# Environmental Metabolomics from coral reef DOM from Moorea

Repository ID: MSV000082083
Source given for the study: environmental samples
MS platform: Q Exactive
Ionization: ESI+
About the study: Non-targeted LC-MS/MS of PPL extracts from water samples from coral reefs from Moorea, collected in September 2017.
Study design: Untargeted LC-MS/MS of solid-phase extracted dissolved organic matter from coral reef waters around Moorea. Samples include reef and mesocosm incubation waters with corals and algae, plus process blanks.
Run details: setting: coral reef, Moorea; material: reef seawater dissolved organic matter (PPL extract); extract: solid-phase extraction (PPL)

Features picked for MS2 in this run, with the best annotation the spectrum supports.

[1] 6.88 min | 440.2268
440.227(999) "C20H35NNaO8+ (precursor)",196.095(242) "C8H15NNaO3+",405.196(137),387.182(108),359.187(88),327.160(75),423.213(74),405.153(71),345.171(68) "C20H25O5+ (H10NNaO3 lost)",111.044(65) "C6H7O2+"
Assignment: The ion is C20H35NNaO8+. Another ion of the same compound would help confirm this.

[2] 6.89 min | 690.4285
99.044(999) "C5H7O2+",89.060(891) "C4H9O2+",133.086(694) "C6H13O3+",215.128(549) "C11H19O4+",177.113(170) "C8H17O4+",99.081(165) "C6H11O+",87.044(160) "C4H7O2+",259.154(107) "C13H23O5+",81.070(89) "C6H9+",303.181(87) "C15H27O6+"
Assignment: Ion C31H64NO15+, likely [M+NH4]+ of C31H60O15; structure open.
Ranked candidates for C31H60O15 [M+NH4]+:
C#CCOCCOCCOCCOCCOCCOCCOCCOCCOCCOCCOCCOCCOCCOCCO (19%)
C=CC(=O)OCCOCCOCCOCCOCCOCCOCCOCCOCCOCCOCCOCCOCCOCC (6%)
not listed (75%)

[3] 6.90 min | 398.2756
133.086(999) "C6H13O3+",89.060(845) "C4H9O2+",143.107(732) "C8H15O2+",111.081(421) "C7H11O+",83.086(407) "C6H11+",155.107(325) "C9H15O2+",349.222(263) "C17H33O7+ (CH7NO lost)",129.091(144) "C7H13O2+",177.112(133) "C8H17O4+",363.180(117)
Assignment: Ion C18H40NO8+, likely [M+NH4]+ of C18H36O8; structure open.

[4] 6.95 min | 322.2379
322.238(999) "C19H32NO3+ (precursor)",154.123(483) "C9H16NO+",112.112(341) "C7H14N+",114.128(87) "C7H16N+",111.081(73) "C7H11O+",305.139(51),304.158(42),127.075(39) "C7H11O2+",290.141(37),305.174(36)
Assignment: The ion is C19H32NO3+.

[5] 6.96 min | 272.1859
240.160(999) "C13H22NO3+ (CH4O lost)",88.076(773) "C4H10NO+",272.185(267) "C14H26NO4+ (precursor)",111.044(134) "C6H7O2+",153.091(130) "C9H13O2+",212.165(128) "C12H22NO2+ (C2H4O2 lost)",107.086(115) "C8H11+",125.096(113) "C8H13O+",86.060(109) "C4H8NO+",135.081(85) "C9H11O+"
Assignment: Ion C14H26NO4+, likely [M+H]+ of C14H25NO4; structure open. Class: Fatty Acyls.

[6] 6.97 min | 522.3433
522.343(999) "C29H48NO7+ (precursor)",110.097(420) "C7H12N+",504.333(157) "C29H46NO6+ (H2O lost)",434.327(155) "C26H44NO4+ (C3H4O3 lost)",89.060(119),487.191(100),107.086(76) "C8H11+",109.065(73) "C7H9O+",133.086(67),93.070(66) "C7H9+"
Assignment: The ion is C29H48NO7+.

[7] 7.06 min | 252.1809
117.055(999) "C5H9O3+",179.092(113) "C7H15O5+ (C4H11N lost)",235.154(96) "C11H23O5+ (NH3 lost)",103.076(76) "C5H11O2+"
Assignment: The ion is C11H26NO5+.

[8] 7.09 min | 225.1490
109.101(999) "C8H13+",225.149(355) "C13H21O3+ (precursor)",165.091(305) "C10H13O2+ (C3H8O lost)",149.096(298) "C10H13O+ (C3H8O2 lost)",207.138(244) "C13H19O2+ (H2O lost)",147.117(237) "C11H15+ (C2H6O3 lost)",121.101(212) "C9H13+",107.086(183) "C8H11+",189.128(178) "C13H17O+ (2 H2O lost)",165.128(169) "C11H17O+ (C2H4O2 lost)"
Assignment: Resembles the [M+H]+ spectrum of 7-methylidene-10-oxo-4-propan-2-ylundec-5-enoic acid (C=C(C=CC(CCC(=O)O)C(C)C)CCC(C)=O, m/z 253.1798); the precursor differs by -C2H4. Formula C13H20O3, [M+H]+. The formula is firmer than the structure.

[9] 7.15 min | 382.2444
159.066(999) "C7H11O4+",99.044(513) "C5H7O2+",89.060(490) "C4H9O2+",145.122(383) "C8H17O2+",203.092(361) "C9H15O5+",347.207(266) "C17H31O7+ (H2O + NH3 lost)",101.060(231) "C5H9O2+",101.096(165) "C6H13O+",115.039(148) "C5H7O3+",189.149(145) "C10H21O3+"
Assignment: Ion C17H36NO8+, likely [M+NH4]+ of C17H32O8; structure open. Class: Carboxylic acids and derivatives.
Ranked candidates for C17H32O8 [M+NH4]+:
CCCCOCCOCCOCCOCCOC(=O)CCCC(=O)O (in silico) (16%)
not listed (84%)

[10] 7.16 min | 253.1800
221.154(999) "C14H21O2+ (CH4O lost)",179.143(363) "C12H19O+ (C3H6O2 lost)",253.179(308) "C15H25O3+ (precursor)",193.159(264) "C13H21O+ (C2H4O2 lost)",177.128(207) "C12H17O+ (C3H8O2 lost)",101.060(135),113.096(119) "C7H13O+",129.055(116),119.086(110) "C9H11+",99.081(109)
Assignment: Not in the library, but it fragments like Methyl jasmonate (CCC=CCC1C(=O)CCC1CC(=O)OC) offset by +28.0313 = +C2H4. Likely C15H24O3, observed as [M+H]+. The link is tentative.

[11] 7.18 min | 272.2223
160.097(999) "C7H14NO3+",100.076(759) "C5H10NO+",272.222(575) "C15H30NO3+ (precursor)"
Assignment: Ion C15H30NO3+, likely [M+H]+ of C15H29NO3; structure open.

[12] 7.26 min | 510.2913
201.112(999) "C10H17O4+",111.044(746) "C6H7O2+",275.149(690) "C13H23O6+",273.170(632) "C14H25O5+",129.055(606) "C6H9O3+",475.252(590),401.218(415) "C20H33O8+",257.138(345) "C13H21O5+",101.060(309) "C5H9O2+",385.186(251)
Assignment: Ion C23H44NO11+, likely [M+NH4]+ of C23H40O11; structure open.

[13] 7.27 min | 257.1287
257.129(999) "C15H17N2O2+ (precursor)",242.105(635) "C14H14N2O2+•",229.134(633) "C14H17N2O+ (CO lost)",228.089(393) "C13H12N2O2+•",229.098(358) "C13H13N2O2+ (C2H4 lost)",212.107(220) "C14H14NO+ (CH3NO lost)",193.159(194),200.094(127) "C12H12N2O+•",221.154(121),201.139(107) "C13H17N2+ (C2O2 lost)"
Assignment: The ion is C15H17N2O2+.

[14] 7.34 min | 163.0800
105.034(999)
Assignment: Unassigned.

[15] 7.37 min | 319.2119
201.112(999) "C10H17O4+",111.044(604) "C6H7O2+",101.060(511) "C5H9O2+",129.055(404) "C6H9O3+",147.065(210) "C6H11O4+",83.086(172) "C6H11+",83.049(106) "C5H7O+",241.122(95),213.128(68),141.091(66) "C8H13O2+"
Assignment: Ion C16H31O6+, likely [M+H]+ of C16H30O6; structure open. Class: Fatty Acyls.
Ranked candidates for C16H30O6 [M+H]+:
6-O-(4-hydroxybutyl) 1-O-(6-hydroxyhexyl) hexanedioate, O=C(CCCCC(=O)OCCCCCCO)OCCCCO (11%)
not listed (89%)

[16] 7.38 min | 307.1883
307.188(999) "C16H28NaO4+ (precursor)",121.065(134) "C8H9O+",101.060(36) "C5H9O2+",289.143(27),289.179(26),119.086(22) "C9H11+",261.149(22),247.133(21),229.123(21),121.101(21) "C9H13+"
Assignment: The ion is C16H28NaO4+. Another ion of the same compound would help confirm this.

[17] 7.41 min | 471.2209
471.221(999) "C21H36NaO10+ (precursor)",227.090(308) "C9H16NaO5+",267.120(150) "C12H20NaO5+",245.139(93) "C12H21O5+",111.044(82) "C6H7O2+",242.979(56),195.066(47) "C10H11O4+",413.179(44) "C18H30NaO9+ (C3H6O lost)",196.069(43),187.097(43) "C9H15O4+"
Assignment: Ion C21H36NaO10+, likely [M+Na]+ of C21H36O10; structure open.

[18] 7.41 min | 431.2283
187.097(999) "C9H15O4+",111.044(857) "C6H7O2+",129.055(422) "C6H9O3+",169.086(333) "C9H13O3+",373.187(329) "C18H29O8+ (C3H6O lost)",227.128(283) "C12H19O4+",245.139(255) "C12H21O5+",101.060(251) "C5H9O2+",83.049(202) "C5H7O+",147.066(116) "C6H11O4+"
Assignment: The ion is C21H35O9+.

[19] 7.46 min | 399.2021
249.112(999) "C14H17O4+",205.123(752) "C13H17O2+",207.102(245) "C12H15O3+",203.107(221) "C13H15O2+",381.191(94) "C20H29O7+ (H2O lost)",89.023(83) "C3H5O3+",293.138(51) "C16H21O5+"
Assignment: The ion is C20H31O8+. Another ion of the same compound would help confirm this.

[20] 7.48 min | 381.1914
205.123(999) "C13H17O2+",321.076(173),89.023(135) "C3H5O3+",381.189(122) "C20H29O7+ (precursor)",303.160(117) "C18H23O4+ (C2H6O3 lost)",133.101(112) "C10H13+",119.086(109) "C9H11+",363.180(107) "C20H27O6+ (H2O lost)",345.171(90),145.102(90) "C11H13+"
Assignment: The ion is C20H29O7+.
